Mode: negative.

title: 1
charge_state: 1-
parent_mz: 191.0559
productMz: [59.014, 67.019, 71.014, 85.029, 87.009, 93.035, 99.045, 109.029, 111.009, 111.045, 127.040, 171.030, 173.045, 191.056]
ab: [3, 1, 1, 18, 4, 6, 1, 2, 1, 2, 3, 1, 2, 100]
Quinic acid, C7H12O6, [M-H]-, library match (level 2). SMILES O=C(O)C1(O)CC(O)C(O)C(O)C1. Belongs to Organooxygen compounds. CE 27.5.
Annotated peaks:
  191.056: C7H11O6- precursor
  173.045: C7H9O5- (H2O lost)
  127.040: C6H7O3- (CH2O2 + H2O lost)
  111.045: C6H7O2- (CH4O4 lost)
  109.029: C6H5O2- (CH6O4 lost)
  99.045: C5H7O2- (C2H4O4 lost)
  93.035: C6H5O- (CH6O5 lost)
  87.009: C3H3O3-
  85.029: C4H5O2-
  71.014: C3H3O2-
  67.019: C4H3O-
  59.014: C2H3O2- acetate or sugar cross-ring ion

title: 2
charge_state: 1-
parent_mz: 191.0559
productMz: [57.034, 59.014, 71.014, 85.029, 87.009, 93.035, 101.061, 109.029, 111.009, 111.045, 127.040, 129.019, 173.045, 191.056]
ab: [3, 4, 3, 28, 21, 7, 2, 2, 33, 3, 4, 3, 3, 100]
Ion formula C7H11O6-; adduct and structure open. Class: Organooxygen compounds. CE 27.5.
Annotated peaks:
  191.056: C7H11O6- precursor
  173.045: C7H9O5- (H2O lost)
  129.019: C5H5O4- (C2H6O2 lost)
  127.040: C6H7O3- (CH2O2 + H2O lost)
  111.045: C6H7O2- (CH4O4 lost)
  111.009: C5H3O3- (C2H8O3 lost)
  109.029: C6H5O2- (CH6O4 lost)
  101.061: C5H9O2- (C2H2O4 lost)
  93.035: C6H5O- (CH6O5 lost)
  87.009: C3H3O3-
  85.029: C4H5O2-
  71.014: C3H3O2-
  59.014: C2H3O2-
  57.034: C3H5O-

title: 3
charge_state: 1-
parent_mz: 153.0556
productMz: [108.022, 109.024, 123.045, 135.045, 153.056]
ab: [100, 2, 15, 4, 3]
Ion C8H9O3-, likely [M-H]- of C8H10O3; structure open. CE 27.5.
Ranked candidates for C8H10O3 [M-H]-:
  2-(2-hydroxyethyl)benzene-1,4-diol, OCCc1cc(O)ccc1O: 0.15
  4-hydroxy-4-(2-hydroxyethyl)cyclohexa-2,5-dien-1-one, O=C1C=CC(O)(CCO)C=C1: 0.04
  something else: 0.81
Annotated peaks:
  153.056: C8H9O3- precursor
  123.045: C7H7O2- (CH2O lost)
  108.022: C6H4O2-•

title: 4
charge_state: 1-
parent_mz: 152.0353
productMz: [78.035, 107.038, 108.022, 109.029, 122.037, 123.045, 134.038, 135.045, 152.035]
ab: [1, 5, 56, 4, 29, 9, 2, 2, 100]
Ion C7H6NO3-, likely [M-H]- of C7H7NO3; structure open. CE 27.5.
Ranked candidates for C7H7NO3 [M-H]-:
  4-nitro-m-cresol, Cc1cc(O)ccc1[N+](=O)[O-]: 0.14
  4-Nitroanisole, COc1ccc([N+](=O)[O-])cc1: 0.10
  4-(nitrosomethyl)benzene-1,2-diol, O=NCc1ccc(O)c(O)c1: 0.10
  4-methyl-2-nitrophenol, Cc1ccc(O)c([N+](=O)[O-])c1: 0.08
  2-methyl-4-nitrophenol, Cc1cc([N+](=O)[O-])ccc1O: 0.03
  something else: 0.55
Annotated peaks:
  152.035: C7H6NO3- precursor
  109.029: C6H5O2- (HNCO lost)
  108.022: C6H4O2-•

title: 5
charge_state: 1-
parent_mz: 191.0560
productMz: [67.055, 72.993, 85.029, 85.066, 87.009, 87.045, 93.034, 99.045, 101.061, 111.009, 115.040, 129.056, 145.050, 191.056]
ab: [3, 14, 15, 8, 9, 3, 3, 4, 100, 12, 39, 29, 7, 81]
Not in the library, but it fragments like 2-Isopropylmalic acid (CC(C)C(O)(CC(=O)O)C(=O)O) offset by +15.9949 = +O. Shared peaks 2, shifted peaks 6. So [M-H]- of C7H12O6. Treat the relationship as a lead only. CE 27.5.
Annotated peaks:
  191.056: C7H11O6- precursor
  129.056: C6H9O3- (CH2O3 lost)
  115.040: C5H7O3- (C2H4O3 lost)
  101.061: C5H9O2- (C2H2O4 lost)
  87.045: C4H7O2-
  85.066: C5H9O-

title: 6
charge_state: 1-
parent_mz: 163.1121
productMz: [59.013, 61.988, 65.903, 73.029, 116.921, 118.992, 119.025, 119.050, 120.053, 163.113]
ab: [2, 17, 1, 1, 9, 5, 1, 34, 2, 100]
Ion formula C11H15O-; adduct and structure open. CE 27.5.
Annotated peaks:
  163.113: C11H15O- precursor
  119.050: C8H7O- (C3H8 lost)

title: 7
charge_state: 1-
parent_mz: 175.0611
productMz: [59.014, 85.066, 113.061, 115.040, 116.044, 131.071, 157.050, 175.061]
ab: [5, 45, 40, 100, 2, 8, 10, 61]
2-Isopropylmalic acid, C7H12O5, [M-H]-, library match (level 2). SMILES CC(C)C(O)(CC(=O)O)C(=O)O. Compound class: Lipids and lipid-like molecules > Fatty Acyls. CE 27.5.
Annotated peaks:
  175.061: C7H11O5- precursor
  157.050: C7H9O4- (H2O lost)
  131.071: C6H11O3- (CO2 lost)
  115.040: C5H7O3- (C2H4O2 lost)
  113.061: C6H9O2- (CH2O3 lost)
  85.066: C5H9O- (C2H2O4 lost)
  59.014: C2H3O2- acetate or sugar cross-ring ion

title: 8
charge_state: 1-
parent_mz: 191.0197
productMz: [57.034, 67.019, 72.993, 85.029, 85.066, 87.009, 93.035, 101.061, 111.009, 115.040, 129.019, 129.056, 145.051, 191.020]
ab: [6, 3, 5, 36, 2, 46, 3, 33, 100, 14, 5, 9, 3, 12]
Ion C6H7O7-, likely [M-H]- of C6H8O7; structure open. Class: Carboxylic acids and derivatives. CE 27.5.
Ranked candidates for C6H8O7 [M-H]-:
  Citric acid, O=C(O)CC(O)(CC(=O)O)C(=O)O: 0.19
  2-[2-(carboxymethyl)-3,3-dihydroxyoxiran-2-yl]acetic acid, O=C(O)CC1(CC(=O)O)OC1(O)O: 0.07
  something else: 0.74
Annotated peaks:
  191.020: C6H7O7- precursor
  129.019: C5H5O4- (CH2O3 lost)
  111.009: C5H3O3- (CH4O4 lost)
  87.009: C3H3O3-
  85.029: C4H5O2-
  72.993: C2HO3-
  57.034: C3H5O-

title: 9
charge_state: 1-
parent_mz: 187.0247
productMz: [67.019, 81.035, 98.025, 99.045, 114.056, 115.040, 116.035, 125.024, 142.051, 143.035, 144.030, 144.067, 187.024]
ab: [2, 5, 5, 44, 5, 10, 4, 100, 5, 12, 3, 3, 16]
Level 3: related to the [M-H-H2O]- ion of Citric acid, O=C(O)CC(O)(CC(=O)O)C(=O)O, with +CH2 (+14.0157 Da). 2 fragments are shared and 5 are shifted. Ion formula C7H7O6-. Probably one more CH2 (methylated form or homolog); the site is not known. The formula is firmer than the structure. CE 27.5.
Annotated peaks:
  187.024: C7H7O6- precursor
  143.035: C6H7O4- (CO2 lost)
  125.024: C6H5O3- (CH2O3 lost)
  115.040: C5H7O3- (C2O3 lost)
  99.045: C5H7O2- (C2O4 lost)
  81.035: C5H5O-
  67.019: C4H3O-

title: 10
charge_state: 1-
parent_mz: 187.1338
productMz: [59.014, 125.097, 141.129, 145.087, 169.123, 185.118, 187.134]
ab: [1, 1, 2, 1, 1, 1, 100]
Ion formula C10H19O3-; adduct and structure open. CE 27.5.
Annotated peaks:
  187.134: C10H19O3- precursor
  169.123: C10H17O2- (H2O lost)
  145.087: C7H13O3- (C3H6 lost)
  141.129: C9H17O- (CH2O2 lost)
  125.097: C8H13O- (C2H6O2 lost)
  59.014: C2H3O2-

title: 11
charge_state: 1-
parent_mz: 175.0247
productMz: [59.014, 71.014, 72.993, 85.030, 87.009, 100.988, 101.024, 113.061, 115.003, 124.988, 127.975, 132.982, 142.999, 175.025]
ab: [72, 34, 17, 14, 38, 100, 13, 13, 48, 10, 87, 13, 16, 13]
Ion formula C6H7O6-; adduct and structure open. CE 27.5.
Annotated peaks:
  175.025: C6H7O6- precursor
  142.999: C5H3O5- (CH4O lost)
  127.975: C4O5-•
  115.003: C4H3O4- (C2H4O2 lost)
  101.024: C4H5O3- (C2H2O3 lost)
  100.988: C3HO4- (C3H6O2 lost)
  87.009: C3H3O3- (C3H4O3 lost)
  85.030: C4H5O2- (C2H2O4 lost)
  72.993: C2HO3-
  71.014: C3H3O2-
  59.014: C2H3O2-

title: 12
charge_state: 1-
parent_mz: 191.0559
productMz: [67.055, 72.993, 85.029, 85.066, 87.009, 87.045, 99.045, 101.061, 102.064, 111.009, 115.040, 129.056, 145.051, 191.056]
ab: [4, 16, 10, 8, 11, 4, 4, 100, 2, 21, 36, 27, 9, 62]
Ion formula C7H11O6-; adduct and structure open. CE 27.5.
Annotated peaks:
  191.056: C7H11O6- precursor
  145.051: C6H9O4- (CH2O2 lost)
  129.056: C6H9O3- (CH2O3 lost)
  115.040: C5H7O3- (C2H4O3 lost)
  111.009: C5H3O3- (C2H8O3 lost)
  101.061: C5H9O2- (C2H2O4 lost)
  99.045: C5H7O2- (C2H4O4 lost)
  87.009: C3H3O3-
  85.066: C5H9O-
  85.029: C4H5O2-
  72.993: C2HO3-

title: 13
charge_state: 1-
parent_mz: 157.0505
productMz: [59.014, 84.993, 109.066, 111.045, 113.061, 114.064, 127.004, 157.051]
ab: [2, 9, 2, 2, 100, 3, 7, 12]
Ion C7H9O4-, likely [M-H]- of C7H10O4; structure open. CE 27.5.
Ranked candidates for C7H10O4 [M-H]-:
  2-ethylpent-2-enedioic acid, CCC(=CCC(=O)O)C(=O)O: 0.08
  hept-2-enedioic acid, O=C(O)C=CCCCC(=O)O: 0.06
  something else: 0.86
Annotated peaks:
  157.051: C7H9O4- precursor
  127.004: C5H3O4- (C2H6 lost)
  113.061: C6H9O2- (CO2 lost)
  84.993: C3HO3- (C4H8O lost)

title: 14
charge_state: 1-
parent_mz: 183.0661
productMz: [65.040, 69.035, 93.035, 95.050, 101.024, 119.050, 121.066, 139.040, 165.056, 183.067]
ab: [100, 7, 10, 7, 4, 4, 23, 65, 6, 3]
Ion formula C9H11O4-; adduct and structure open. CE 27.5.
Annotated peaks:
  183.067: C9H11O4- precursor
  165.056: C9H9O3- (H2O lost)
  139.040: C7H7O3- (C2H4O lost)
  121.066: C8H9O- (CH2O3 lost)
  119.050: C8H7O- (CH2O2 + H2O lost)
  95.050: C6H7O- (C3H4O3 lost)
  93.035: C6H5O- (C3H6O3 lost)
  69.035: C4H5O-
  65.040: C5H5-

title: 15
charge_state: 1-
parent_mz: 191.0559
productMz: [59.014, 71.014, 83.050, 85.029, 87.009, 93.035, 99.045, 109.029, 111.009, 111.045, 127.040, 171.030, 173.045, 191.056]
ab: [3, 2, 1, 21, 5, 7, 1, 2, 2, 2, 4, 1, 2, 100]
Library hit: Quinic acid; C7H12O6; [M-H]-; O=C(O)C1(O)CC(O)C(O)C(O)C1. Compound class: Organooxygen compounds. CE 27.5.
Annotated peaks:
  191.056: C7H11O6- precursor
  127.040: C6H7O3- (CH2O2 + H2O lost)
  111.045: C6H7O2- (CH4O4 lost)
  109.029: C6H5O2- (CH6O4 lost)
  99.045: C5H7O2- (C2H4O4 lost)
  93.035: C6H5O- (CH6O5 lost)
  87.009: C3H3O3-
  85.029: C4H5O2-
  83.050: C5H7O-
  71.014: C3H3O2-
  59.014: C2H3O2- acetate or sugar cross-ring ion

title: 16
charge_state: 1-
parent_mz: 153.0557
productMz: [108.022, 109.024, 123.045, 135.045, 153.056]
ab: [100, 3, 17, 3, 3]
Ion C8H9O3-, likely [M-H]- of C8H10O3; structure open. CE 27.5.
Ranked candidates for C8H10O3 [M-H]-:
  2-(2-hydroxyethyl)benzene-1,4-diol, OCCc1cc(O)ccc1O: 0.15
  4-hydroxy-4-(2-hydroxyethyl)cyclohexa-2,5-dien-1-one, O=C1C=CC(O)(CCO)C=C1: 0.04
  something else: 0.81
Annotated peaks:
  153.056: C8H9O3- precursor
  123.045: C7H7O2- (CH2O lost)
  108.022: C6H4O2-•

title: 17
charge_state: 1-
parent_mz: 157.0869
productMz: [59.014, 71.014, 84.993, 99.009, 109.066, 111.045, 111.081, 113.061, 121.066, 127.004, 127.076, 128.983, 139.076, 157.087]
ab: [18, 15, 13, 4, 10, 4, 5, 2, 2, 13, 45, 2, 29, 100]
Ion formula C8H13O3-; adduct and structure open. CE 27.5.
Annotated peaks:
  157.087: C8H13O3- precursor
  139.076: C8H11O2- (H2O lost)
  127.076: C7H11O2- (CH2O lost)
  121.066: C8H9O- (2 H2O lost)
  113.061: C6H9O2- (C2H4O lost)
  111.081: C7H11O- (CH2O2 lost)
  111.045: C6H7O2- (C2H6O lost)
  109.066: C7H9O- (CH4O2 lost)
  99.009: C4H3O3- (C4H10 lost)
  84.993: C3HO3- (C5H12 lost)
  71.014: C3H3O2- (C5H10O lost)
  59.014: C2H3O2- (C6H10O lost)

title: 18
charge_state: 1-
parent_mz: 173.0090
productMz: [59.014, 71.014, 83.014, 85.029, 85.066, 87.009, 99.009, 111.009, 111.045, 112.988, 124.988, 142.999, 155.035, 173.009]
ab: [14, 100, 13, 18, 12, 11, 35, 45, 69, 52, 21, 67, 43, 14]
Ion formula C6H5O6-; adduct and structure open. CE 27.5.
Annotated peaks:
  173.009: C6H5O6- precursor
  142.999: C5H3O5- (CH2O lost)
  112.988: C4HO4- (C2H4O2 lost)
  111.009: C5H3O3- (CH2O3 lost)
  99.009: C4H3O3- (C2H2O3 lost)
  87.009: C3H3O3- (C3H2O3 lost)
  85.029: C4H5O2- (C2O4 lost)
  83.014: C4H3O2- (C2H2O4 lost)
  71.014: C3H3O2-
  59.014: C2H3O2-

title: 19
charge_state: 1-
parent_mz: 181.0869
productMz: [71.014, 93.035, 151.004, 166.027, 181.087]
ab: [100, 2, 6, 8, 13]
Ion C10H13O3-, likely [M-H]- of C10H14O3; structure open. CE 27.5.
Ranked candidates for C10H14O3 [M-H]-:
  Iridotrial, CC1CCC(C(C=O)=CO)C1C=O: 0.20
  something else: 0.80
Annotated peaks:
  181.087: C10H13O3- precursor
  71.014: C3H3O2-

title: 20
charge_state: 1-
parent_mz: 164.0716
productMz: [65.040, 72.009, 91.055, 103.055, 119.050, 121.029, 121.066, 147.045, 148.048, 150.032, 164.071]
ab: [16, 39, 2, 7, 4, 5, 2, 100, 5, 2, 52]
Level 2: Phenylalanine | C9H11NO2 | [M-H]- | NC(Cc1ccccc1)C(=O)O. Class: Carboxylic acids and derivatives. CE 27.5.
Annotated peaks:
  164.071: C9H10NO2- precursor
  147.045: C9H7O2- (NH3 lost)
  121.029: C7H5O2- (C2H5N lost)
  119.050: C8H7O- (CH3NO lost)
  72.009: C2H2NO2- (C7H8 lost)

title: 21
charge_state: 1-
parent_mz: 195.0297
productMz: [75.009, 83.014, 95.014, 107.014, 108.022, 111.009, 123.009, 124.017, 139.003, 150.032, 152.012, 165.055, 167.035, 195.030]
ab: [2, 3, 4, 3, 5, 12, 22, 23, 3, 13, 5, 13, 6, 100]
Ion formula C9H7O5-; adduct and structure open. CE 27.5.
Annotated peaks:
  195.030: C9H7O5- precursor
  167.035: C8H7O4- (CO lost)
  152.012: C7H4O4-•
  150.032: C8H6O3-•
  124.017: C6H4O3-•
  111.009: C5H3O3- (C4H4O2 lost)
  108.022: C6H4O2-•
  95.014: C5H3O2-
  83.014: C4H3O2-
  75.009: C2H3O3-

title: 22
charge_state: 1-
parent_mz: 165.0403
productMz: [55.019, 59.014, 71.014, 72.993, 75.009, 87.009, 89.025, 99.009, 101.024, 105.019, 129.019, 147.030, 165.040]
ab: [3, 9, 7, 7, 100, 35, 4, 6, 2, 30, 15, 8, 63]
Ion formula C5H9O6-; adduct and structure open. Class: Organooxygen compounds. CE 27.5.
Annotated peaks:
  165.040: C5H9O6- precursor
  147.030: C5H7O5- (H2O lost)
  129.019: C5H5O4- (2 H2O lost)
  105.019: C3H5O4- (C2H4O2 lost)
  99.009: C4H3O3- (CH6O3 lost)
  87.009: C3H3O3- (C2H6O3 lost)
  75.009: C2H3O3- (C3H6O3 lost)
  72.993: C2HO3- (C3H8O3 lost)
  71.014: C3H3O2- (C2H6O4 lost)
  59.014: C2H3O2-

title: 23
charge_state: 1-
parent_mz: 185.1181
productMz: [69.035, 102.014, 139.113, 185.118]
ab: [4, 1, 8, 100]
Ion formula C10H17O3-; adduct and structure open. CE 27.5.
Annotated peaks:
  185.118: C10H17O3- precursor
  139.113: C9H15O- (CH2O2 lost)
  69.035: C4H5O-

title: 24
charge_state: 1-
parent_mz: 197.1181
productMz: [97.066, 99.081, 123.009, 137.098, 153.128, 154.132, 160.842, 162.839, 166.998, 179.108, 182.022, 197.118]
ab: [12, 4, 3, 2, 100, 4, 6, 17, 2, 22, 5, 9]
Ion formula C11H17O3-; adduct and structure open. CE 27.5.
Annotated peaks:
  197.118: C11H17O3- precursor
  179.108: C11H15O2- (H2O lost)
  153.128: C10H17O- (CO2 lost)
  97.066: C6H9O-

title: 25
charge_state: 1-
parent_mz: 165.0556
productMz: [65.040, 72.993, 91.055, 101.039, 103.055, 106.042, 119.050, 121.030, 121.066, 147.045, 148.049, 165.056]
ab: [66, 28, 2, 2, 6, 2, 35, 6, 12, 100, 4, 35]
Level 3: C9H10O3 | [M-H]- | 3-phenyllactic acid or isomer | O=C(O)C(O)Cc1ccccc1 The spectrum does not separate it from Tropic acid (O=C(O)C(CO)c1ccccc1). Belongs to Phenylpropanoids and polyketides / Phenylpropanoic acids. CE 27.5.
Annotated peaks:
  165.056: C9H9O3- precursor
  147.045: C9H7O2- (H2O lost)
  119.050: C8H7O- (CH2O2 lost)
  103.055: C8H7- (CH2O3 lost)
  91.055: C7H7- (C2H2O3 lost)
  72.993: C2HO3- (C7H8 lost)

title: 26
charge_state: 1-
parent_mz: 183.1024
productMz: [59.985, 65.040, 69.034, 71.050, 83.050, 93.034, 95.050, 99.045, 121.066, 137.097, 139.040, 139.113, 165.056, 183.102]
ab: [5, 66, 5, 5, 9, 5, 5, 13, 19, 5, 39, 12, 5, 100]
Ion formula C10H15O3-; adduct and structure open. CE 27.5.
Annotated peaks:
  183.102: C10H15O3- precursor
  139.113: C9H15O- (CO2 lost)
  139.040: C7H7O3- (C3H8 lost)
  137.097: C9H13O- (CH2O2 lost)
  121.066: C8H9O- (C2H6O2 lost)
  99.045: C5H7O2- (C5H8O lost)
  95.050: C6H7O- (C4H8O2 lost)
  93.034: C6H5O- (C4H10O2 lost)
  83.050: C5H7O-
  71.050: C4H7O-
  69.034: C4H5O-
  65.040: C5H5-

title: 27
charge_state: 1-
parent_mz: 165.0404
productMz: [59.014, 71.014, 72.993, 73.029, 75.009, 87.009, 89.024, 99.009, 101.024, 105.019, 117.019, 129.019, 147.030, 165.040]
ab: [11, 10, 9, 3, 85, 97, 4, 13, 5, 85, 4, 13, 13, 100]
Ion formula C5H9O6-; adduct and structure open. Class: Organooxygen compounds. CE 27.5.
Annotated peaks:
  165.040: C5H9O6- precursor
  147.030: C5H7O5- (H2O lost)
  129.019: C5H5O4- (2 H2O lost)
  105.019: C3H5O4- (C2H4O2 lost)
  101.024: C4H5O3- (CH2O2 + H2O lost)
  99.009: C4H3O3- (CH6O3 lost)
  89.024: C3H5O3- (C2H4O3 lost)
  87.009: C3H3O3- (C2H6O3 lost)
  75.009: C2H3O3- (C3H6O3 lost)
  72.993: C2HO3- (C3H8O3 lost)
  71.014: C3H3O2- (C2H6O4 lost)
  59.014: C2H3O2-

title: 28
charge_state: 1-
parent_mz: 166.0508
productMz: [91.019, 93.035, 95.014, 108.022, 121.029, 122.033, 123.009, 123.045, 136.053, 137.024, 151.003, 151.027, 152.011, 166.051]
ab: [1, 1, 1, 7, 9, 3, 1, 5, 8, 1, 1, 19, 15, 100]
Ion C8H8NO3-, likely [M-H]- of C8H9NO3; structure open. Class: Phenols. CE 27.5.
Ranked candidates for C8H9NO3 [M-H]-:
  4-ethyl-2-nitrophenol, CCc1ccc(O)c([N+](=O)[O-])c1: 0.16
  something else: 0.84
Annotated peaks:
  166.051: C8H8NO3- precursor
  151.027: C7H5NO3-•
  123.045: C7H7O2- (HNCO lost)
  121.029: C7H5O2- (CH3NO lost)
  108.022: C6H4O2-•
  95.014: C5H3O2- (C3H5NO lost)
  93.035: C6H5O- (C2H3NO2 lost)

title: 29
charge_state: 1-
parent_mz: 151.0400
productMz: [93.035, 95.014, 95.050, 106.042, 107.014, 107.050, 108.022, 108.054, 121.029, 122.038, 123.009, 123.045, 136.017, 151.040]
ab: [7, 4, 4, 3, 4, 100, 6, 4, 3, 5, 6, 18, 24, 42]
Ion C8H7O3-, likely [M-H]- of C8H8O3; structure open. CE 27.5.
Ranked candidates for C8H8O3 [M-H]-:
  4-hydroxyphenylacetic acid, O=C(O)Cc1ccc(O)cc1: 0.19
  Mandelic acid, O=C(O)C(O)c1ccccc1: 0.03
  something else: 0.78
Annotated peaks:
  151.040: C8H7O3- precursor
  136.017: C7H4O3-•
  123.045: C7H7O2- (CO lost)
  107.050: C7H7O- (CO2 lost)
  95.014: C5H3O2- (C3H4O lost)
  93.035: C6H5O- (C2H2O2 lost)

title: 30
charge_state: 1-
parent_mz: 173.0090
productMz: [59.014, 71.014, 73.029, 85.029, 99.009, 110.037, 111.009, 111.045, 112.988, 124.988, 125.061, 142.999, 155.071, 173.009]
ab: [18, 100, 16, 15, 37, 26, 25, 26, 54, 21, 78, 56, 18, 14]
Ion formula C6H5O6-; adduct and structure open. CE 27.5.
Annotated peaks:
  173.009: C6H5O6- precursor
  142.999: C5H3O5- (CH2O lost)
  112.988: C4HO4- (C2H4O2 lost)
  111.009: C5H3O3- (CH2O3 lost)
  99.009: C4H3O3- (C2H2O3 lost)
  85.029: C4H5O2- (C2O4 lost)
  73.029: C3H5O2- (C3O4 lost)
  71.014: C3H3O2-
  59.014: C2H3O2-

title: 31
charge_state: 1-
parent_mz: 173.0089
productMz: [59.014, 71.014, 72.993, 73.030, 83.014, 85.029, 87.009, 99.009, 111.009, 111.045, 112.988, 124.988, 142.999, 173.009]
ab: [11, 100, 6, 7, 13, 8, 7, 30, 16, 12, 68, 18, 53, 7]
[M-H]- of Dehydroascorbic acid (C6H6O6); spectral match. O=C1OC(C(O)CO)C(=O)C1=O. Compound class: Lactones. CE 27.5.
Annotated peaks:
  173.009: C6H5O6- precursor
  142.999: C5H3O5- (CH2O lost)
  112.988: C4HO4- (C2H4O2 lost)
  111.009: C5H3O3- (CH2O3 lost)
  99.009: C4H3O3- (C2H2O3 lost)
  87.009: C3H3O3- (C3H2O3 lost)
  85.029: C4H5O2- (C2O4 lost)
  83.014: C4H3O2- (C2H2O4 lost)
  73.030: C3H5O2- (C3O4 lost)
  72.993: C2HO3-
  71.014: C3H3O2-
  59.014: C2H3O2- acetate or sugar cross-ring ion

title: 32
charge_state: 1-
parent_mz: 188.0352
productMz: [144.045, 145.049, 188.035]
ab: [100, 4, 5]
Ion C10H6NO3-, likely [M-H]- of C10H7NO3; structure open. CE 27.5.
Ranked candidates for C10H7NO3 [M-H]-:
  Kynurenic acid, O=C(O)c1cc(=O)c2ccccc2[nH]1: 0.36
  4-oxo-1H-quinoline-3-carboxylic acid, O=C(O)c1cnc2ccccc2c1O: 0.04
  something else: 0.60
Annotated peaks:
  188.035: C10H6NO3- precursor
  144.045: C9H6NO- (CO2 lost)

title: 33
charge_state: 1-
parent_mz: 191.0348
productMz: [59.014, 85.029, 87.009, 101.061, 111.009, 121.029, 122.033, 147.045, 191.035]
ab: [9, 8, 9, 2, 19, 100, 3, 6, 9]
Ion C10H7O4-, likely [M-H]- of C10H8O4; structure open. CE 27.5.
Annotated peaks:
  191.035: C10H7O4- precursor
  147.045: C9H7O2- (CO2 lost)
  121.029: C7H5O2- (C3H2O2 lost)
  111.009: C5H3O3- (C5H4O lost)
  87.009: C3H3O3-
  59.014: C2H3O2-

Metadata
Study organism: Forsythia viridissima
Instrument: Q Exactive
Project: Reference metabolome of Forsythia viridissima, several tissues, redundant spectra removed
